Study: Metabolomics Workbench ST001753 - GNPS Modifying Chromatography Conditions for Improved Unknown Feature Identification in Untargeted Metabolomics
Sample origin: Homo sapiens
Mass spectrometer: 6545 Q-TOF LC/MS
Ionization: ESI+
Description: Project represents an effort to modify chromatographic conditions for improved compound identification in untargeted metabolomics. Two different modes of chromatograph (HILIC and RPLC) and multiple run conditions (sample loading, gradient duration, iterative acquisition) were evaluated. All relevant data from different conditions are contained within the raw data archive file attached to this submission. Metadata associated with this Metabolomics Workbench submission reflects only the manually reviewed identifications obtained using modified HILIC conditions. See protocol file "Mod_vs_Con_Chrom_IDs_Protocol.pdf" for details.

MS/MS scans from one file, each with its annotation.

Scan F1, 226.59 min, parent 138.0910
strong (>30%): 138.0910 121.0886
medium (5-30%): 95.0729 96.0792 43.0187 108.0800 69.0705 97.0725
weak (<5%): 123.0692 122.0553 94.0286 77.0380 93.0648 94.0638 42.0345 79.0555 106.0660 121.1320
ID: The ion is C8H12NO+.
Chance of each structure: 2,4,6-Trimethylpyridine 1-oxide, Cc1cc(C)[n+]([O-])c(C)c1 as [M+H]+ (0.17) | 1-hydroxy-3,4,5-trimethylpyridin-1-ium, Cc1c[n+](O)cc(C)c1C as [M]+ (0.09) | 1-hydroxy-2,3,4-trimethylpyridin-1-ium, Cc1cc[n+](O)c(C)c1C as [M]+ (0.09) | 1-hydroxy-2,3,6-trimethylpyridin-1-ium, Cc1ccc(C)[n+](O)c1C as [M]+ (0.08) | 2,4,5-trimethyl-1-oxidopyridin-1-ium, Cc1cc(C)[n+]([O-])cc1C as [M+H]+ (0.04) | other (0.53)
Assigned peaks: 42.0345 = C2H4N+ loss of C6H8O | 43.0187 = C2H3O+ loss of C6H9N | 69.0705 = C5H9+ loss of C3H3NO | 77.0380 = C6H5+ loss of C2H7NO | 94.0286 = C5H4NO+ loss of C3H8 | 94.0638 = C6H8N+ loss of C2H4O | 108.0800 = C7H10N+ loss of CH2O | 121.0886 = C8H11N+• | 138.0910 = C8H12NO+ precursor

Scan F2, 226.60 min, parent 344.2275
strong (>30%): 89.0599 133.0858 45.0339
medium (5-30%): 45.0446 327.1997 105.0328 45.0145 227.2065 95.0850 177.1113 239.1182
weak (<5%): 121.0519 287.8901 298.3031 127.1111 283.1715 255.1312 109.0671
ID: Best structure, with high confidence: heptaethylene glycol, OCCOCCOCCOCCOCCOCCOCCO (C14H30O8, [M+NH4]+). Likely class: Organooxygen compounds.
Chance of each structure for C14H30O8 [M+NH4]+: heptaethylene glycol, OCCOCCOCCOCCOCCOCCOCCO (0.94) | other (0.06)
Assigned peaks: 45.0339 = C2H5O+ | 89.0599 = C4H9O2+ (piece *CCOCCO) | 95.0850 = C7H11+ | 105.0328 = C7H5O+ | 133.0858 = C6H13O3+ (piece *CCOCCOCCO) | 177.1113 = C8H17O4+ (piece *CCOCCOCCOCCO) | 327.1997 = C14H31O8+ loss of NH3

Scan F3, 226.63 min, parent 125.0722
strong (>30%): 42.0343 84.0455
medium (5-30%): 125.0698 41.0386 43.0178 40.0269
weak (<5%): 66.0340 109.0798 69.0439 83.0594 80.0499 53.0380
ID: The ion is C6H9N2O+.
Assigned peaks: 41.0386 = C3H5+ loss of C3H4N2O | 42.0343 = C2H4N+ loss of C4H5NO | 43.0178 = C2H3O+ loss of C4H6N2 | 66.0340 = C4H4N+ loss of C2H5NO | 125.0698 = C6H9N2O+ precursor

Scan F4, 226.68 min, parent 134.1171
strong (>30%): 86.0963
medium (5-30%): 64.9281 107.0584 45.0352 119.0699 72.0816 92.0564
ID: Likely formula C6H15NO2 ([M+H]+, ion C6H16NO2+).
Assigned peaks: 72.0816 = C4H10N+ loss of C2H6O2 | 86.0963 = C5H12N+ loss of CH4O2

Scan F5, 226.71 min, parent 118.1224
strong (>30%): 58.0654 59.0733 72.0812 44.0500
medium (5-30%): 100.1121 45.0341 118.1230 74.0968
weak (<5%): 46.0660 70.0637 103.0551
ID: Formula C6H15NO, ion [M+H]+. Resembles N,N-Diethylethanolamine (CCN(CC)CCO) but not peak for peak; possibly an isomer. Class: Organic nitrogen compounds > Organonitrogen compounds.
Assigned peaks: 44.0500 = C2H6N+ loss of C4H10O | 45.0341 = C2H5O+ loss of C4H11N | 46.0660 = C2H8N+ loss of C4H8O | 58.0654 = C3H8N+ loss of C3H8O | 72.0812 = C4H10N+ loss of C2H6O | 74.0968 = C4H12N+ loss of C2H4O | 100.1121 = C6H14N+ loss of H2O | 118.1230 = C6H16NO+ precursor

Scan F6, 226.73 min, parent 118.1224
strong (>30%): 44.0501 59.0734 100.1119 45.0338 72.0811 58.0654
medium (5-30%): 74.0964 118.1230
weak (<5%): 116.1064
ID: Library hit: N,N-Diethylethanolamine; C6H15NO; [M+H]+; CCN(CC)CCO. (Organonitrogen compounds).
Assigned peaks: 44.0501 = C2H6N+ loss of C4H10O | 45.0338 = C2H5O+ loss of C4H11N | 58.0654 = C3H8N+ loss of C3H8O | 72.0811 = C4H10N+ loss of C2H6O | 74.0964 = C4H12N+ loss of C2H4O | 100.1119 = C6H14N+ loss of H2O | 118.1230 = C6H16NO+ precursor

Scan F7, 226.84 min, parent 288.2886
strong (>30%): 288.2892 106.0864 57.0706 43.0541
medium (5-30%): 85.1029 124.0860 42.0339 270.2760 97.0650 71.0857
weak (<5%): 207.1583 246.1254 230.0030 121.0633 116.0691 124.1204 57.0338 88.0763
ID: The ion is C17H38NO2+.
Assigned peaks: 43.0541 = C3H7+ | 57.0706 = C4H9+ | 71.0857 = C5H11+ | 97.0650 = C6H9O+ | 288.2892 = C17H38NO2+ precursor

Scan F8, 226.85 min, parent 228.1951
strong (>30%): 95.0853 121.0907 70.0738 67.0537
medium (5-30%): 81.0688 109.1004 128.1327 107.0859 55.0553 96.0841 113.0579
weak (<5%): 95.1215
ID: The ion is C13H26NO2+.
Assigned peaks: 67.0537 = C5H7+ | 81.0688 = C6H9+ | 95.0853 = C7H11+ | 107.0859 = C8H11+ | 109.1004 = C8H13+
